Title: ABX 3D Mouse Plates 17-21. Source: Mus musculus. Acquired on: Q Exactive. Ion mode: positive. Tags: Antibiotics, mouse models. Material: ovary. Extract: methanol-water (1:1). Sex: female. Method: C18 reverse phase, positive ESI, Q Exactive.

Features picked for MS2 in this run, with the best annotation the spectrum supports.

{"Spectrum": 1, "PrecMz": 277.2155, "Charge": "1+", "RtSeconds": 308, "peak_list": [[67.0545, 20, "C5H7+"], [79.0543, 23, "C6H7+"], [81.0700, 26, "C6H9+"], [93.0698, 49, "C7H9+"], [95.0855, 21, "C7H11+"], [107.0854, 30, "C8H11+"], [121.1011, 21, "C9H13+"], [135.1167, 28, "C10H15+"], [149.1324, 18, "C11H17+"], [277.2156, 100, "precursor"]]}
-> The ion is C18H29O2+. Confidence 1.00.

{"Spectrum": 2, "PrecMz": 428.2999, "Charge": "1+", "RtSeconds": 312, "peak_list": [[100.1121, 20, "C6H14N+"], [154.1231, 25, "C9H16NO+"], [259.2061, 30], [276.2318, 42, "C18H30NO+"], [277.2133, 11], [318.2420, 25, "C20H32NO2+"], [368.2790, 100, "C21H38NO4+ (loss of C2H4O2)"], [392.2791, 10, "C23H38NO4+ (loss of 2 H2O)"], [410.2890, 59, "C23H40NO5+ (loss of H2O)"], [428.3022, 28, "precursor"]]}
-> The ion is C23H42NO6+. Confidence 0.99.

{"Spectrum": 3, "PrecMz": 193.1219, "Charge": "1+", "RtSeconds": 318, "peak_list": [[58.0656, 28], [81.0336, 100, "C5H5O+"], [91.0543, 29, "C7H7+"], [95.0490, 53, "C6H7O+ (loss of C6H10O)"], [111.9683, 95], [111.9840, 29], [129.9788, 32], [133.1009, 40, "C10H13+ (loss of C2H4O2)"], [135.0439, 72, "C8H7O2+ (loss of C4H10)"], [193.1220, 65, "precursor"]]}
-> The ion is C12H17O2+. Confidence 0.98.
Possible structures for C12H18O3 [M+H-H2O]+ (probability): 2-furan-octanoic acid, O=C(O)CCCCCCCc1ccco1, p=0.46; Jasmonic acid, CCC=CCC1C(=O)CCC1CC(=O)O, p=0.05; something else, p=0.49

{"Spectrum": 4, "PrecMz": 229.1432, "Charge": "1+", "RtSeconds": 319, "peak_list": [[57.0339, 13, "C3H5O+"], [67.0545, 65, "C5H7+"], [81.0700, 8, "C6H9+"], [83.0856, 6, "C6H11+"], [95.0855, 6, "C7H11+"], [109.1011, 100, "C8H13+"], [119.0855, 7, "C9H11+"], [155.1065, 10, "C9H15O2+ (loss of C3H6O2)"], [173.1171, 23, "C9H17O3+ (loss of C3H4O)"], [229.1432, 30, "precursor"]]}
-> Likely formula C12H20O4 ([M+H]+, ion C12H21O4+). Confidence 0.96.

{"Spectrum": 5, "PrecMz": 177.1272, "Charge": "1+", "RtSeconds": 342, "peak_list": [[67.0546, 9, "C5H7+"], [79.0543, 10, "C6H7+ (loss of C6H10O)"], [81.0701, 11, "C6H9+ (loss of C6H8O)"], [93.0699, 21, "C7H9+ (loss of C5H8O)"], [117.0699, 9, "C9H9+ (loss of C3H8O)"], [131.0854, 11, "C10H11+ (loss of C2H6O)"], [133.1010, 11, "C10H13+ (loss of C2H4O)"], [149.1326, 10, "C11H17+ (loss of CO)"], [159.1169, 27, "C12H15+ (loss of H2O)"], [177.1273, 100, "precursor"]]}
-> The ion is C12H17O+. Possibly formed in the source. Confidence 1.00.

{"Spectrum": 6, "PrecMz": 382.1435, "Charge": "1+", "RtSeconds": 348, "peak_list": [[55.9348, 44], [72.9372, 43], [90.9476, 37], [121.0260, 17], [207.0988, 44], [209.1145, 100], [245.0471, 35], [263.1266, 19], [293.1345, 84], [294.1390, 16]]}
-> Not annotated.

{"Spectrum": 7, "PrecMz": 193.1220, "Charge": "1+", "RtSeconds": 349, "peak_list": [[79.0543, 23, "C6H7+"], [81.0336, 100, "C5H5O+"], [83.0856, 22, "C6H11+"], [91.0541, 34, "C7H7+"], [93.0698, 24, "C7H9+"], [95.0490, 50, "C6H7O+ (loss of C6H10O)"], [105.0698, 23, "C8H9+ (loss of C4H8O2)"], [119.0855, 25, "C9H11+ (loss of C3H6O2)"], [133.1011, 39, "C10H13+ (loss of C2H4O2)"], [193.1222, 45, "precursor"]]}
-> The ion is C12H17O2+. Confidence 0.98.
Possible structures for C12H18O3 [M+H-H2O]+ (probability): 2-furan-octanoic acid, O=C(O)CCCCCCCc1ccco1, p=0.46; Jasmonic acid, CCC=CCC1C(=O)CCC1CC(=O)O, p=0.05; something else, p=0.49

{"Spectrum": 8, "PrecMz": 229.1433, "Charge": "1+", "RtSeconds": 349, "peak_list": [[57.0339, 15, "C3H5O+"], [67.0545, 68, "C5H7+"], [81.0700, 9, "C6H9+"], [91.0544, 6, "C7H7+"], [109.1011, 100, "C8H13+"], [119.0852, 10, "C9H11+"], [137.0963, 6, "C9H13O+ (loss of C3H8O3)"], [155.1065, 11, "C9H15O2+ (loss of C3H6O2)"], [173.1170, 22, "C9H17O3+ (loss of C3H4O)"], [229.1427, 33, "precursor"]]}
-> Likely formula C12H20O4 ([M+H]+, ion C12H21O4+). Confidence 0.96.

{"Spectrum": 9, "PrecMz": 277.2157, "Charge": "1+", "RtSeconds": 352, "peak_list": [[67.0545, 18, "C5H7+"], [79.0543, 26, "C6H7+"], [81.0700, 28, "C6H9+"], [93.0698, 53, "C7H9+"], [95.0854, 24, "C7H11+"], [107.0854, 36, "C8H11+"], [121.1011, 28, "C9H13+"], [135.1167, 29, "C10H15+"], [149.1325, 20, "C11H17+"], [277.2157, 100, "precursor"]]}
-> The ion is C18H29O2+. Confidence 1.00.

{"Spectrum": 10, "PrecMz": 269.1742, "Charge": "1+", "RtSeconds": 355, "peak_list": [[57.0339, 28, "C3H5O+"], [67.0545, 70, "C5H7+"], [79.0543, 35, "C6H7+"], [81.0700, 100, "C6H9+"], [93.0698, 82, "C7H9+"], [107.0854, 47, "C8H11+"], [121.1011, 28, "C9H13+"], [149.1324, 54, "C11H17+"], [159.1168, 31, "C12H15+"], [269.1739, 62, "precursor"]]}
-> The ion is C15H25O4+. Confidence 1.00.

{"Spectrum": 11, "PrecMz": 229.1432, "Charge": "1+", "RtSeconds": 380, "peak_list": [[57.0339, 17, "C3H5O+"], [67.0545, 71, "C5H7+"], [81.0700, 10, "C6H9+"], [91.0541, 8, "C7H7+"], [109.1011, 100, "C8H13+"], [111.0803, 9, "C7H11O+"], [119.0854, 10, "C9H11+"], [155.1064, 10, "C9H15O2+ (loss of C3H6O2)"], [173.1171, 20, "C9H17O3+ (loss of C3H4O)"], [229.1432, 33, "precursor"]]}
-> Likely formula C12H20O4 ([M+H]+, ion C12H21O4+). Confidence 0.96.

{"Spectrum": 12, "PrecMz": 177.1274, "Charge": "1+", "RtSeconds": 381, "peak_list": [[67.0545, 16, "C5H7+"], [79.0544, 22, "C6H7+ (loss of C6H10O)"], [81.0699, 17, "C6H9+ (loss of C6H8O)"], [93.0696, 46, "C7H9+ (loss of C5H8O)"], [107.0491, 22, "C7H7O+ (loss of C5H10)"], [107.0855, 19, "C8H11+ (loss of C4H6O)"], [121.1009, 26, "C9H13+ (loss of C3H4O)"], [133.1012, 17, "C10H13+ (loss of C2H4O)"], [159.1166, 25, "C12H15+ (loss of H2O)"], [177.1271, 100, "precursor"]]}
-> The ion is C12H17O+. Confidence 1.00.

{"Spectrum": 13, "PrecMz": 277.2157, "Charge": "1+", "RtSeconds": 382, "peak_list": [[67.0545, 17, "C5H7+"], [79.0543, 20, "C6H7+"], [81.0699, 25, "C6H9+"], [93.0698, 47, "C7H9+"], [95.0854, 20, "C7H11+"], [107.0854, 33, "C8H11+"], [121.1010, 24, "C9H13+"], [135.1166, 29, "C10H15+"], [149.1324, 20, "C11H17+"], [277.2156, 100, "precursor"]]}
-> The ion is C18H29O2+. Confidence 1.00.

{"Spectrum": 14, "PrecMz": 269.1742, "Charge": "1+", "RtSeconds": 385, "peak_list": [[57.0339, 30, "C3H5O+"], [67.0545, 74, "C5H7+"], [79.0543, 32, "C6H7+"], [81.0699, 100, "C6H9+"], [93.0698, 73, "C7H9+"], [95.0854, 27, "C7H11+"], [107.0854, 41, "C8H11+"], [149.1323, 55, "C11H17+"], [159.1167, 29, "C12H15+"], [269.1743, 61, "precursor"]]}
-> The ion is C15H25O4+. Confidence 1.00.

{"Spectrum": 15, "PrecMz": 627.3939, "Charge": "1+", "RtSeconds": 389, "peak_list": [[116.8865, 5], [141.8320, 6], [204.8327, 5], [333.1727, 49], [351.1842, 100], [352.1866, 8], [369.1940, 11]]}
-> Unassigned.

{"Spectrum": 16, "PrecMz": 193.1221, "Charge": "1+", "RtSeconds": 401, "peak_list": [[67.0545, 16, "C5H7+"], [79.0543, 14, "C6H7+"], [81.0336, 100, "C5H5O+"], [81.0700, 15, "C6H9+"], [83.0856, 16, "C6H11+"], [91.0542, 18, "C7H7+"], [95.0491, 39, "C6H7O+ (loss of C6H10O)"], [119.0854, 14, "C9H11+ (loss of C3H6O2)"], [133.1009, 14, "C10H13+ (loss of C2H4O2)"], [193.1218, 19, "precursor"]]}
-> The ion is C12H17O2+. Confidence 1.00.

{"Spectrum": 17, "PrecMz": 229.1434, "Charge": "1+", "RtSeconds": 416, "peak_list": [[57.0339, 14, "C3H5O+"], [67.0545, 61, "C5H7+"], [81.0699, 6, "C6H9+"], [95.0856, 6, "C7H11+"], [109.1012, 100, "C8H13+"], [155.1065, 6, "C9H15O2+ (loss of C3H6O2)"], [164.9838, 28], [173.1172, 25, "C9H17O3+ (loss of C3H4O)"], [185.1006, 7], [229.1425, 28, "precursor"]]}
-> Likely formula C12H20O4 ([M+H]+, ion C12H21O4+). Confidence 0.96.

{"Spectrum": 18, "PrecMz": 277.2159, "Charge": "1+", "RtSeconds": 418, "peak_list": [[67.0545, 22, "C5H7+"], [79.0544, 25, "C6H7+"], [81.0700, 30, "C6H9+"], [93.0699, 49, "C7H9+"], [95.0855, 22, "C7H11+"], [107.0855, 33, "C8H11+"], [121.1011, 26, "C9H13+"], [135.1168, 31, "C10H15+"], [149.1324, 19, "C11H17+"], [277.2159, 100, "precursor"]]}
-> The ion is C18H29O2+. Confidence 1.00.

{"Spectrum": 19, "PrecMz": 149.1325, "Charge": "1+", "RtSeconds": 419, "peak_list": [[67.0546, 18, "C5H7+ (loss of C6H10)"], [69.0701, 12, "C5H9+ (loss of C6H8)"], [79.0544, 24, "C6H7+ (loss of C5H10)"], [81.0700, 42, "C6H9+ (loss of C5H8)"], [91.0542, 10, "C7H7+ (loss of C4H10)"], [93.0699, 62, "C7H9+ (loss of C4H8)"], [107.0855, 48, "C8H11+ (loss of C3H6)"], [121.0286, 11], [121.1010, 21, "C9H13+ (loss of C2H4)"], [149.1325, 100, "precursor"]]}
-> The ion is C11H17+. Confidence 1.00.

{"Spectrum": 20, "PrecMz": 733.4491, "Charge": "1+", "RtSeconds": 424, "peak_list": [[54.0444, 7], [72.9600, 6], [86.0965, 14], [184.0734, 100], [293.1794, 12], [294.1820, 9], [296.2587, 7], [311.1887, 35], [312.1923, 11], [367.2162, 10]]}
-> Unassigned.

{"Spectrum": 21, "PrecMz": 261.2210, "Charge": "1+", "RtSeconds": 428, "peak_list": [[79.0544, 17, "C6H7+"], [81.0701, 20, "C6H9+"], [93.0697, 32, "C7H9+"], [95.0852, 22, "C7H11+"], [107.0852, 27, "C8H11+"], [121.1009, 40, "C9H13+"], [135.1165, 24, "C10H15+"], [149.1324, 23, "C11H17+"], [243.2109, 40, "C18H27+ (loss of H2O)"], [261.2208, 100, "precursor"]]}
-> The ion is C18H29O+. Confidence 1.00.

{"Spectrum": 22, "PrecMz": 177.1271, "Charge": "1+", "RtSeconds": 441, "peak_list": [[79.0543, 10, "C6H7+ (loss of C6H10O)"], [81.0699, 15, "C6H9+ (loss of C6H8O)"], [93.0698, 22, "C7H9+ (loss of C5H8O)"], [107.0853, 10, "C8H11+ (loss of C4H6O)"], [121.1009, 10, "C9H13+ (loss of C3H4O)"], [131.0853, 9, "C10H11+ (loss of C2H6O)"], [133.1009, 16, "C10H13+ (loss of C2H4O)"], [149.1323, 10, "C11H17+ (loss of CO)"], [159.1166, 26, "C12H15+ (loss of H2O)"], [177.1271, 100, "precursor"]]}
-> The ion is C12H17O+. Confidence 1.00.

{"Spectrum": 23, "PrecMz": 241.1947, "Charge": "1+", "RtSeconds": 441, "peak_list": [[117.0696, 13, "C9H9+"], [129.0695, 16, "C10H9+"], [131.0853, 13, "C10H11+"], [143.0853, 15, "C11H11+ (loss of C7H14)"], [157.1010, 18, "C12H13+ (loss of C6H12)"], [171.1165, 27, "C13H15+ (loss of C5H10)"], [173.1323, 25, "C13H17+ (loss of C5H8)"], [185.1322, 30, "C14H17+ (loss of C4H8)"], [199.1478, 24, "C15H19+ (loss of C3H6)"], [241.1949, 100, "precursor"]]}
-> The ion is C18H25+. Confidence 0.99.

{"Spectrum": 24, "PrecMz": 233.2262, "Charge": "1+", "RtSeconds": 446, "peak_list": [[67.0546, 37, "C5H7+"], [79.0545, 24, "C6H7+"], [81.0701, 56, "C6H9+"], [93.0697, 43, "C7H9+"], [95.0854, 51, "C7H11+"], [107.0854, 30, "C8H11+"], [121.1010, 94, "C9H13+"], [135.1167, 75, "C10H15+ (loss of C7H14)"], [149.1324, 47, "C11H17+ (loss of C6H12)"], [233.2267, 100, "precursor"]]}
-> The ion is C17H29+. Confidence 1.00.

{"Spectrum": 25, "PrecMz": 149.1323, "Charge": "1+", "RtSeconds": 449, "peak_list": [[67.0545, 20, "C5H7+ (loss of C6H10)"], [69.0702, 10, "C5H9+ (loss of C6H8)"], [79.0543, 30, "C6H7+ (loss of C5H10)"], [81.0699, 48, "C6H9+ (loss of C5H8)"], [91.0542, 8, "C7H7+ (loss of C4H10)"], [93.0698, 63, "C7H9+ (loss of C4H8)"], [95.0855, 6, "C7H11+ (loss of C4H6)"], [107.0854, 57, "C8H11+ (loss of C3H6)"], [121.1010, 27, "C9H13+ (loss of C2H4)"], [149.1324, 100, "precursor"]]}
-> The ion is C11H17+. Confidence 1.00.

{"Spectrum": 26, "PrecMz": 259.2053, "Charge": "1+", "RtSeconds": 450, "peak_list": [[105.0698, 28, "C8H9+"], [143.0855, 19, "C11H11+"], [145.1012, 20, "C11H13+"], [147.1168, 20, "C11H15+"], [161.1323, 25, "C12H17+ (loss of C6H10O)"], [171.1164, 19, "C13H15+ (loss of C5H12O)"], [173.1324, 16, "C13H17+ (loss of C5H10O)"], [189.1272, 15, "C13H17O+ (loss of C5H10)"], [241.1950, 29, "C18H25+ (loss of H2O)"], [259.2052, 100, "precursor"]]}
-> The ion is C18H27O+. Confidence 1.00.

{"Spectrum": 27, "PrecMz": 291.2311, "Charge": "1+", "RtSeconds": 455, "peak_list": [[79.0544, 33, "C6H7+"], [81.0700, 41, "C6H9+"], [93.0699, 81, "C7H9+"], [95.0856, 32, "C7H11+"], [107.0855, 59, "C8H11+"], [121.1011, 49, "C9H13+"], [135.1166, 56, "C10H15+"], [149.1324, 42, "C11H17+"], [163.1481, 29, "C12H19+"], [291.2313, 100, "precursor"]]}
-> The ion is C19H31O2+. Confidence 1.00.

{"Spectrum": 28, "PrecMz": 219.2108, "Charge": "1+", "RtSeconds": 458, "peak_list": [[81.0700, 36, "C6H9+"], [93.0698, 43, "C7H9+"], [95.0854, 35, "C7H11+"], [107.0854, 41, "C8H11+"], [109.1010, 20, "C8H13+"], [121.1010, 67, "C9H13+ (loss of C7H14)"], [135.1166, 63, "C10H15+ (loss of C6H12)"], [149.1324, 47, "C11H17+ (loss of C5H10)"], [163.1479, 31, "C12H19+ (loss of C4H8)"], [219.2105, 100, "precursor"]]}
-> The ion is C16H27+. Confidence 1.00.

{"Spectrum": 29, "PrecMz": 245.2263, "Charge": "1+", "RtSeconds": 462, "peak_list": [[81.0700, 17, "C6H9+"], [95.0854, 22, "C7H11+"], [119.0855, 17, "C9H11+"], [121.1011, 26, "C9H13+"], [133.1010, 26, "C10H13+"], [147.1167, 20, "C11H15+ (loss of C7H14)"], [161.1324, 33, "C12H17+ (loss of C6H12)"], [163.1480, 17, "C12H19+ (loss of C6H10)"], [175.1481, 21, "C13H19+ (loss of C5H10)"], [245.2261, 100, "precursor"]]}
-> The ion is C18H29+. Possibly formed in the source. Confidence 1.00.

{"Spectrum": 30, "PrecMz": 163.1480, "Charge": "1+", "RtSeconds": 466, "peak_list": [[72.9373, 23], [79.0544, 21, "C6H7+ (loss of C6H12)"], [81.0700, 52, "C6H9+ (loss of C6H10)"], [93.0699, 37, "C7H9+ (loss of C5H10)"], [95.0855, 34, "C7H11+ (loss of C5H8)"], [107.0855, 65, "C8H11+ (loss of C4H8)"], [113.9636, 60], [121.1012, 54, "C9H13+ (loss of C3H6)"], [131.9742, 17], [163.1482, 100, "precursor"]]}
-> The ion is C12H19+. Confidence 0.99.

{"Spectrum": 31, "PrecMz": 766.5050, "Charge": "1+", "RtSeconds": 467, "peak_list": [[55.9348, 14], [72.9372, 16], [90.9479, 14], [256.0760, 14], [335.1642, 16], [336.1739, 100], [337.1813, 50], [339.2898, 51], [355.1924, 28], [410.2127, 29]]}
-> Unassigned.

{"Spectrum": 32, "PrecMz": 149.1324, "Charge": "1+", "RtSeconds": 480, "peak_list": [[67.0546, 14, "C5H7+ (loss of C6H10)"], [69.0703, 11, "C5H9+ (loss of C6H8)"], [79.0545, 25, "C6H7+ (loss of C5H10)"], [81.0701, 29, "C6H9+ (loss of C5H8)"], [91.0542, 6, "C7H7+ (loss of C4H10)"], [93.0699, 60, "C7H9+ (loss of C4H8)"], [107.0854, 54, "C8H11+ (loss of C3H6)"], [121.0285, 16], [121.1011, 22, "C9H13+ (loss of C2H4)"], [149.1325, 100, "precursor"]]}
-> The ion is C11H17+. Confidence 1.00.

{"Spectrum": 33, "PrecMz": 277.2159, "Charge": "1+", "RtSeconds": 482, "peak_list": [[67.0545, 21, "C5H7+"], [79.0544, 23, "C6H7+"], [81.0700, 33, "C6H9+"], [93.0698, 51, "C7H9+"], [95.0855, 27, "C7H11+"], [107.0856, 35, "C8H11+"], [121.1011, 30, "C9H13+"], [135.1167, 37, "C10H15+"], [149.1325, 17, "C11H17+"], [277.2158, 100, "precursor"]]}
-> The ion is C18H29O2+. Confidence 1.00.

{"Spectrum": 34, "PrecMz": 245.2262, "Charge": "1+", "RtSeconds": 493, "peak_list": [[81.0701, 18, "C6H9+"], [93.0697, 15, "C7H9+"], [95.0854, 20, "C7H11+"], [119.0853, 16, "C9H11+"], [121.1010, 22, "C9H13+"], [133.1010, 27, "C10H13+"], [147.1167, 28, "C11H15+ (loss of C7H14)"], [161.1325, 31, "C12H17+ (loss of C6H12)"], [175.1480, 18, "C13H19+ (loss of C5H10)"], [245.2261, 100, "precursor"]]}
-> The ion is C18H29+. Confidence 1.00.

{"Spectrum": 35, "PrecMz": 313.2732, "Charge": "1+", "RtSeconds": 497, "peak_list": [[57.0340, 24, "C3H5O+"], [57.0703, 79, "C4H9+"], [69.0703, 15, "C5H9+"], [71.0858, 63, "C5H11+"], [81.0700, 24, "C6H9+"], [83.0857, 15, "C6H11+"], [85.1013, 42, "C6H13+"], [95.0853, 25, "C7H11+"], [109.1012, 21, "C8H13+"], [313.2733, 100, "precursor"]]}
-> The ion is C19H37O3+. Confidence 1.00.

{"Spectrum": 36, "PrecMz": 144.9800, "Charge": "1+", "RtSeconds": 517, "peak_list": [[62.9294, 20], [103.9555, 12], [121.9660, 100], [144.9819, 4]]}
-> Not annotated.

{"Spectrum": 37, "PrecMz": 219.2106, "Charge": "1+", "RtSeconds": 521, "peak_list": [[81.0703, 38, "C6H9+"], [93.0700, 37, "C7H9+"], [95.0857, 33, "C7H11+"], [107.0859, 26, "C8H11+"], [121.1010, 91, "C9H13+ (loss of C7H14)"], [135.1166, 77, "C10H15+ (loss of C6H12)"], [149.1328, 47, "C11H17+ (loss of C5H10)"], [155.9341, 27], [163.1488, 34, "C12H19+ (loss of C4H8)"], [219.2106, 100, "precursor"]]}
-> The ion is C16H27+. Confidence 1.00.

{"Spectrum": 38, "PrecMz": 242.2840, "Charge": "1+", "RtSeconds": 524, "peak_list": [[51.0442, 5], [57.0704, 51, "C4H9+"], [71.0857, 32, "C5H11+"], [85.1012, 28, "C6H13+"], [116.0069, 5], [208.8840, 8], [210.0497, 6], [242.2842, 100, "precursor"]]}
-> The ion is C16H36N+. Likely class: Organonitrogen compounds. Confidence 1.00.

{"Spectrum": 39, "PrecMz": 242.2840, "Charge": "1+", "RtSeconds": 555, "peak_list": [[57.0704, 25, "C4H9+"], [71.0858, 22, "C5H11+"], [85.1011, 11, "C6H13+"], [114.1266, 5], [143.0768, 7], [183.1407, 7], [223.8348, 6], [237.9006, 6], [242.2834, 100, "precursor"]]}
-> The ion is C16H36N+. Confidence 1.00.
